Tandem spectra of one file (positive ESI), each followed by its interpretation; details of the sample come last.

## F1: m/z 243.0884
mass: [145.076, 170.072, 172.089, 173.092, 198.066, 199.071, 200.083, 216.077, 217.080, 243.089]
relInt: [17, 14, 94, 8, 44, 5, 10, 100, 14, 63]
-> Level 2: lumichrome | C12H10N4O2 | [M+H]+ | Cc1cc2nc3[nH]c(=O)[nH]c(=O)c3nc2cc1C. RT 204 s.
Annotated peaks: m/z 243.089 precursor | m/z 216.077 C11H10N3O2+ (HCN lost) | m/z 200.083 C11H10N3O+ (HNCO lost) | m/z 198.066 C11H8N3O+ (CH3NO lost) | m/z 172.089 C10H10N3+ (C2HNO2 lost) | m/z 170.072 C10H8N3+ (C2H3NO2 lost) | m/z 145.076 C9H9N2+ (C3H2N2O2 lost)

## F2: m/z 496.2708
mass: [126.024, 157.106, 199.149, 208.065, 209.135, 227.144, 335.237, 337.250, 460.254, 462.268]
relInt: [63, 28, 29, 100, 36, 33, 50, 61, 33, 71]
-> Ion formula C26H42NO6S+; adduct and structure open. Estimated probability 1.00. RT 211 s.
Annotated peaks: m/z 460.254 C26H38NO4S+ (2 H2O lost) | m/z 335.237 C24H31O+ | m/z 227.144 C16H19O+ | m/z 209.135 C13H21S+ | m/z 208.065 C7H14NO4S+ | m/z 199.149 C15H19+ | m/z 157.106 C9H17S+ | m/z 126.024 C2H8NO3S+

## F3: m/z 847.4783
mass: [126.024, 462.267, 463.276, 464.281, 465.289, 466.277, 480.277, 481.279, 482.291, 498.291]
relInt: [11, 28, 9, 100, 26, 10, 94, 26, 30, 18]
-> Unknown. RT 223 s.

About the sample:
Source given for the study: animalia
Instrument: maXis
Preparation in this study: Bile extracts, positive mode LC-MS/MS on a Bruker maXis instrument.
Material: gallbladder
Method: positive mode LC-MS/MS, maXis
Data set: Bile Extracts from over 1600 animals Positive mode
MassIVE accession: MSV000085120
